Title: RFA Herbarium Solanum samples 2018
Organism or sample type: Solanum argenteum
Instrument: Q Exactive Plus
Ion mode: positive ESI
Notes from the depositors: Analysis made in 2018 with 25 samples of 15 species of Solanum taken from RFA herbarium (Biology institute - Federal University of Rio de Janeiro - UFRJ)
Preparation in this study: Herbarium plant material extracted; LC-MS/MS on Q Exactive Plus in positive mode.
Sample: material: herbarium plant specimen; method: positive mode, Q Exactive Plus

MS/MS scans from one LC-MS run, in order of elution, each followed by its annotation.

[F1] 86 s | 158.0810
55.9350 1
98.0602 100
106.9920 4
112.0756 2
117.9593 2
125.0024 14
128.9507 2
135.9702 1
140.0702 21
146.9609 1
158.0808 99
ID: C7H12NO3+; most likely C7H11NO3 as [M+H]+. No structure assigned. Estimated probability 0.92.
Peak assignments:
  98.0602 C5H8NO+
  140.0702 C7H10NO2+
  158.0808 C7H12NO3+ (precursor)

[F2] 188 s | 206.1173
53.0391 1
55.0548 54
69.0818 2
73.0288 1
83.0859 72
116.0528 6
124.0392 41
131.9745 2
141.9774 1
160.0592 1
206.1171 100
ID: Ion formula C12H16NO2+; adduct and structure open. Estimated probability 0.94.
Peak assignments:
  55.0548 C4H7+
  83.0859 C6H11+
  124.0392 C6H6NO2+
  206.1171 C12H16NO2+ (precursor)

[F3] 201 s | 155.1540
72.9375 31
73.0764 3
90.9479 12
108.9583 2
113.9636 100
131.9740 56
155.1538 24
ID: No annotation.

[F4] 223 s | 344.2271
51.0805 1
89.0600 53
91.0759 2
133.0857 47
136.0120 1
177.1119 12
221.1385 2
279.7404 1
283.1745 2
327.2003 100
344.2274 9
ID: C14H30O8, seen as [M+NH4]+; assigned to heptaethylene glycol, OCCOCCOCCOCCOCCOCCOCCO. Estimated probability 0.94.
Candidates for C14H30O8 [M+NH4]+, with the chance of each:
  heptaethylene glycol, OCCOCCOCCOCCOCCOCCOCCO: 94%
  none of these: 6%
Peak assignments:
  89.0600 C4H9O2+ (piece *CCOCCO)
  133.0857 C6H13O3+ (piece *CCOCCOCCO)
  177.1119 C8H17O4+ (piece *CCOCCOCCOCCO)
  327.2003 C14H31O8+
  344.2274 C14H34NO8+ (precursor)

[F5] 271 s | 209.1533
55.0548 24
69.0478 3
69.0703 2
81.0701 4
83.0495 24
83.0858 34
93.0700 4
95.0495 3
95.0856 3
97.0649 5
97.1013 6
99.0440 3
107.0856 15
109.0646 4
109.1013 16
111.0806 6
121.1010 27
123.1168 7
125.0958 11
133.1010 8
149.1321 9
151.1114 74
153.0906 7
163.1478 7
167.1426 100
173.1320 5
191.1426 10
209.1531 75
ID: Ion formula C13H21O2+; adduct and structure open. Estimated probability 1.00.
Peak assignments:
  55.0548 C4H7+
  83.0495 C5H7O+
  83.0858 C6H11+
  93.0700 C7H9+
  97.0649 C6H9O+
  97.1013 C7H13+
  107.0856 C8H11+
  109.0646 C7H9O+
  109.1013 C8H13+
  111.0806 C7H11O+
  121.1010 C9H13+
  123.1168 C9H15+
  125.0958 C8H13O+
  133.1010 C10H13+
  149.1321 C11H17+
  151.1114 C10H15O+
  153.0906 C9H13O2+
  163.1478 C12H19+
  167.1426 C11H19O+
  173.1320 C13H17+
  191.1426 C13H19O+
  209.1531 C13H21O2+ (precursor)

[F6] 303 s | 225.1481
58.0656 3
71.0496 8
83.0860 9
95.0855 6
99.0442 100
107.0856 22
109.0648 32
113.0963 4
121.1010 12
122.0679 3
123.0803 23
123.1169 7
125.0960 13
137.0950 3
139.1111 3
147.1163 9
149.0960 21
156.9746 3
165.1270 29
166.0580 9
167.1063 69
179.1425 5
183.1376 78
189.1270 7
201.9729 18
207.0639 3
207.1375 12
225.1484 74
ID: Ion formula C13H21O3+; adduct and structure open. Estimated probability 1.00.
Peak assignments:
  71.0496 C4H7O+
  83.0860 C6H11+
  95.0855 C7H11+
  99.0442 C5H7O2+
  107.0856 C8H11+
  109.0648 C7H9O+
  113.0963 C7H13O+
  121.1010 C9H13+
  123.0803 C8H11O+
  123.1169 C9H15+
  125.0960 C8H13O+
  147.1163 C11H15+
  149.0960 C10H13O+
  165.1270 C11H17O+
  167.1063 C10H15O2+
  179.1425 C12H19O+
  183.1376 C11H19O2+
  189.1270 C13H17O+
  207.1375 C13H19O2+
  225.1484 C13H21O3+ (precursor)

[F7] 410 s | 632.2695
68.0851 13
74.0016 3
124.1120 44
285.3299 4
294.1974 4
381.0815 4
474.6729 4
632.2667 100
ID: Not annotated.

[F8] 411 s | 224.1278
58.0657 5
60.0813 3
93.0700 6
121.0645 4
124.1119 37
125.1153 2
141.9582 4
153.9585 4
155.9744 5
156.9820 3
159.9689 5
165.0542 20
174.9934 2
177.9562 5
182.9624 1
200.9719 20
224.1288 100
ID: Ion formula C12H18NO3+; adduct and structure open. Estimated probability 0.99.
Peak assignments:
  58.0657 C3H8N+
  60.0813 C3H10N+
  93.0700 C7H9+
  121.0645 C8H9O+
  124.1119 C8H14N+
  165.0542 C9H9O3+
  224.1288 C12H18NO3+ (precursor)

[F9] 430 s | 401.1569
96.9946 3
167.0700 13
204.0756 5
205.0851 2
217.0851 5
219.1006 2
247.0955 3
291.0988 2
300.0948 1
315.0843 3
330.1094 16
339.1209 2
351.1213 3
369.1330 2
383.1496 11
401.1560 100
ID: No annotation.

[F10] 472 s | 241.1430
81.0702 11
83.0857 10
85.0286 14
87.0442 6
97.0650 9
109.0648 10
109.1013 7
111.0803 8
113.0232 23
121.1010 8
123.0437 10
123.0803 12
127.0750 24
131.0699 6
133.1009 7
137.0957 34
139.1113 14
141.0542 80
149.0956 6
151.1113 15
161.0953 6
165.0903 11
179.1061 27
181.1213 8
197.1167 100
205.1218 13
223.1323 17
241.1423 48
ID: Ion formula C13H21O4+; adduct and structure open. Estimated probability 1.00.
Peak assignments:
  81.0702 C6H9+
  83.0857 C6H11+
  85.0286 C4H5O2+
  87.0442 C4H7O2+
  97.0650 C6H9O+
  109.0648 C7H9O+
  109.1013 C8H13+
  111.0803 C7H11O+
  113.0232 C5H5O3+
  121.1010 C9H13+
  123.0437 C7H7O2+
  123.0803 C8H11O+
  127.0750 C7H11O2+
  131.0699 C6H11O3+
  133.1009 C10H13+
  137.0957 C9H13O+
  139.1113 C9H15O+
  141.0542 C7H9O3+
  149.0956 C10H13O+
  151.1113 C10H15O+
  161.0953 C11H13O+
  165.0903 C10H13O2+
  179.1061 C11H15O2+
  181.1213 C11H17O2+
  197.1167 C11H17O3+
  205.1218 C13H17O2+
  223.1323 C13H19O3+
  241.1423 C13H21O4+ (precursor)

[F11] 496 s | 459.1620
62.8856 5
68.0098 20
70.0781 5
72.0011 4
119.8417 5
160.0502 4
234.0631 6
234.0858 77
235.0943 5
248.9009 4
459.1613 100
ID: Not annotated.

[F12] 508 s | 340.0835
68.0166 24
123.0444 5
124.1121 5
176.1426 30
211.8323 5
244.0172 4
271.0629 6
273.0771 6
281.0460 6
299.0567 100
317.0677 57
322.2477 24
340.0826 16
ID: No annotation.

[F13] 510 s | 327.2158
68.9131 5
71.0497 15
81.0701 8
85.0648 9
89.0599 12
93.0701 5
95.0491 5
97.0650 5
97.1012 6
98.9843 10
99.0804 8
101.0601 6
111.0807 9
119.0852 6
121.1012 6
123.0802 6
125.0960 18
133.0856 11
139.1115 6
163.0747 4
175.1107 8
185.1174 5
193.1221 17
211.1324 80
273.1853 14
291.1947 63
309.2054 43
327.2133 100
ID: No annotation.

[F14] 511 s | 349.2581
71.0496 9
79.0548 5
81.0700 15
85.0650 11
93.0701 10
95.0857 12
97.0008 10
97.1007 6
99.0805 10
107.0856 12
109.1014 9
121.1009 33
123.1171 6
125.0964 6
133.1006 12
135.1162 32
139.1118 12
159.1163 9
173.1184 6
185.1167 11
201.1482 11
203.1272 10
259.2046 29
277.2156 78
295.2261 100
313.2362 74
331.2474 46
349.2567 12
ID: C18H37O6+; most likely C18H36O6 as [M+H]+. No structure assigned. Estimated probability 0.98.
Peak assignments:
  71.0496 C4H7O+
  79.0548 C6H7+
  81.0700 C6H9+
  85.0650 C5H9O+
  93.0701 C7H9+
  95.0857 C7H11+
  97.1007 C7H13+
  99.0805 C6H11O+
  107.0856 C8H11+
  109.1014 C8H13+
  121.1009 C9H13+
  123.1171 C9H15+
  125.0964 C8H13O+
  133.1006 C10H13+
  135.1162 C10H15+
  139.1118 C9H15O+
  159.1163 C12H15+
  185.1167 C10H17O3+
  201.1482 C11H21O3+
  203.1272 C10H19O4+
  259.2046 C18H27O+
  277.2156 C18H29O2+
  295.2261 C18H31O3+
  313.2362 C18H33O4+
  331.2474 C18H35O5+
  349.2567 C18H37O6+ (precursor)

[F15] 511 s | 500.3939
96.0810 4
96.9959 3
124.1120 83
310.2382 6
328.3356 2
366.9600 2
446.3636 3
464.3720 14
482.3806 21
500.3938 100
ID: Best formula C28H53NO6 as [M+H]+; not identified further.
Peak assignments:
  96.0810 C6H10N+
  124.1120 C8H14N+
  310.2382 C18H32NO3+
  464.3720 C28H50NO4+
  500.3938 C28H54NO6+ (precursor)

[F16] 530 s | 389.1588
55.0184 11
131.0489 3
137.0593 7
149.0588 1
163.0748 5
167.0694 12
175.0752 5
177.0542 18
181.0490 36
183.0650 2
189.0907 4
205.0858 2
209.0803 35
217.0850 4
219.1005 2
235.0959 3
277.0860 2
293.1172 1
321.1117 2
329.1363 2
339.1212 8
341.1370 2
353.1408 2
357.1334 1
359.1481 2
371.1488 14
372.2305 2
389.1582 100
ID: C21H25O7+; most likely C21H24O7 as [M+H]+. No structure assigned. Estimated probability 0.72.
Candidates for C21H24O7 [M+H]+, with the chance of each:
  Medioresil, COc1cc(C2OCC3C(c4cc(OC)c(O)c(OC)c4)OCC23)ccc1O: 12%
  COc1cc(CC2COCC2C(=O)c2cc(OC)c(O)c(OC)c2)ccc1O (in silico): 11%
  none of these: 77%
Peak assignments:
  55.0184 C3H3O+
  131.0489 C9H7O+
  137.0593 C8H9O2+
  163.0748 C10H11O2+
  167.0694 C9H11O3+
  175.0752 C11H11O2+
  177.0542 C10H9O3+
  181.0490 C9H9O4+
  183.0650 C9H11O4+
  189.0907 C12H13O2+
  205.0858 C12H13O3+
  209.0803 C11H13O4+
  217.0850 C13H13O3+
  219.1005 C13H15O3+
  235.0959 C13H15O4+
  277.0860 C18H13O3+
  293.1172 C19H17O3+
  321.1117 C20H17O4+
  341.1370 C20H21O5+
  359.1481 C20H23O6+
  371.1488 C21H23O6+
  389.1582 C21H25O7+ (precursor)

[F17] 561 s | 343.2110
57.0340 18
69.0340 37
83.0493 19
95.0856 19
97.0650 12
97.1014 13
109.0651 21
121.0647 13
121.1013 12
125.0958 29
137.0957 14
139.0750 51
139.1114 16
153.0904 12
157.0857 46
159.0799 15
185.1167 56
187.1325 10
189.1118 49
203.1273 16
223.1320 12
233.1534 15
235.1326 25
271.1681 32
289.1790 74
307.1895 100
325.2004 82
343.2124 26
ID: Ion formula C18H31O6+; adduct and structure open. Estimated probability 0.98.
Peak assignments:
  57.0340 C3H5O+
  69.0340 C4H5O+
  83.0493 C5H7O+
  95.0856 C7H11+
  97.0650 C6H9O+
  97.1014 C7H13+
  109.0651 C7H9O+
  121.0647 C8H9O+
  121.1013 C9H13+
  125.0958 C8H13O+
  137.0957 C9H13O+
  139.0750 C8H11O2+
  139.1114 C9H15O+
  153.0904 C9H13O2+
  157.0857 C8H13O3+
  159.0799 C11H11O+
  185.1167 C10H17O3+
  187.1325 C10H19O3+
  189.1118 C9H17O4+
  203.1273 C10H19O4+
  223.1320 C13H19O3+
  233.1534 C15H21O2+
  271.1681 C18H23O2+
  289.1790 C18H25O3+
  307.1895 C18H27O4+
  325.2004 C18H29O5+
  343.2124 C18H31O6+ (precursor)

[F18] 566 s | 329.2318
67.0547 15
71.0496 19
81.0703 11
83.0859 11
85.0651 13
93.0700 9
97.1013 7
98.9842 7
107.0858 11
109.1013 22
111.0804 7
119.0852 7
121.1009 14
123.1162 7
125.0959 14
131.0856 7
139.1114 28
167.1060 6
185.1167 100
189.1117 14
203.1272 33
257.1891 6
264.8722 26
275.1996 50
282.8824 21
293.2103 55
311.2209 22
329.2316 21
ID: Ion formula C18H33O5+; adduct and structure open. Estimated probability 0.94.
Peak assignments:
  67.0547 C5H7+
  71.0496 C4H7O+
  81.0703 C6H9+
  83.0859 C6H11+
  85.0651 C5H9O+
  93.0700 C7H9+
  97.1013 C7H13+
  107.0858 C8H11+
  109.1013 C8H13+
  111.0804 C7H11O+
  119.0852 C9H11+
  121.1009 C9H13+
  123.1162 C9H15+
  125.0959 C8H13O+
  131.0856 C10H11+
  139.1114 C9H15O+
  167.1060 C10H15O2+
  185.1167 C10H17O3+
  189.1117 C9H17O4+
  203.1272 C10H19O4+
  257.1891 C18H25O+
  275.1996 C18H27O2+
  293.2103 C18H29O3+
  311.2209 C18H31O4+
  329.2316 C18H33O5+ (precursor)

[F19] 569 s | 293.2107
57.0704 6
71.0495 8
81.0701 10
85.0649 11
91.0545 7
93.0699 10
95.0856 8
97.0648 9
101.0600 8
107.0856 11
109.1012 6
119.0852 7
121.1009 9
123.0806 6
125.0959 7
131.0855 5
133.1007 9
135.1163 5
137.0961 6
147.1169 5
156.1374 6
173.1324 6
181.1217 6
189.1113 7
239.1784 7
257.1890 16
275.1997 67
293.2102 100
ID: Ion formula C18H29O3+; adduct and structure open. Estimated probability 1.00. Co-elutes with F18, which gives this ion as a fragment: possibly formed in the source.
Peak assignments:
  57.0704 C4H9+
  71.0495 C4H7O+
  81.0701 C6H9+
  85.0649 C5H9O+
  91.0545 C7H7+
  93.0699 C7H9+
  95.0856 C7H11+
  97.0648 C6H9O+
  101.0600 C5H9O2+
  107.0856 C8H11+
  109.1012 C8H13+
  119.0852 C9H11+
  121.1009 C9H13+
  123.0806 C8H11O+
  125.0959 C8H13O+
  131.0855 C10H11+
  133.1007 C10H13+
  135.1163 C10H15+
  137.0961 C9H13O+
  147.1169 C11H15+
  173.1324 C13H17+
  181.1217 C11H17O2+
  239.1784 C18H23+
  257.1890 C18H25O+
  275.1997 C18H27O2+
  293.2102 C18H29O3+ (precursor)

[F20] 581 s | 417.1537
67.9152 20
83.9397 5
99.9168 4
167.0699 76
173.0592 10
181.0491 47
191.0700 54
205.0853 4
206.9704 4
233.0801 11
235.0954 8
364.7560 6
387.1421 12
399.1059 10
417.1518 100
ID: Ion formula C22H25O8+; adduct and structure open. Estimated probability 1.00.
Peak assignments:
  167.0699 C9H11O3+
  173.0592 C11H9O2+
  181.0491 C9H9O4+
  191.0700 C11H11O3+
  205.0853 C12H13O3+
  233.0801 C13H13O4+
  235.0954 C13H15O4+
  417.1518 C22H25O8+ (precursor)

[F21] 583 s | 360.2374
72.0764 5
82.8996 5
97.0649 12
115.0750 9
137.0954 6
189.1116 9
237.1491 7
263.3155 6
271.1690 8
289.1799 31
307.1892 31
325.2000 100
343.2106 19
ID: Ion formula C18H34NO6+; adduct and structure open. Estimated probability 1.00.
Peak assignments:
  97.0649 C6H9O+
  115.0750 C6H11O2+
  137.0954 C9H13O+
  189.1116 C9H17O4+
  271.1690 C18H23O2+
  289.1799 C18H25O3+
  307.1892 C18H27O4+
  325.2000 C18H29O5+
  343.2106 C18H31O6+

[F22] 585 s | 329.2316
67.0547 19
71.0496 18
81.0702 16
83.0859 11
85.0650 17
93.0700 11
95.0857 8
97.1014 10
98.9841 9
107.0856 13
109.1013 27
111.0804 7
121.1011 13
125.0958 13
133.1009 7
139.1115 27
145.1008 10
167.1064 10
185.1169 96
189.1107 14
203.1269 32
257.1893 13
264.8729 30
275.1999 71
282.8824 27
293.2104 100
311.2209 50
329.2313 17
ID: Ion formula C18H33O5+; adduct and structure open. Estimated probability 0.94.
Peak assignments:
  67.0547 C5H7+
  71.0496 C4H7O+
  81.0702 C6H9+
  83.0859 C6H11+
  85.0650 C5H9O+
  93.0700 C7H9+
  95.0857 C7H11+
  97.1014 C7H13+
  107.0856 C8H11+
  109.1013 C8H13+
  111.0804 C7H11O+
  121.1011 C9H13+
  125.0958 C8H13O+
  133.1009 C10H13+
  139.1115 C9H15O+
  145.1008 C11H13+
  167.1064 C10H15O2+
  185.1169 C10H17O3+
  203.1269 C10H19O4+
  257.1893 C18H25O+
  275.1999 C18H27O2+
  293.2104 C18H29O3+
  311.2209 C18H31O4+
  329.2313 C18H33O5+ (precursor)
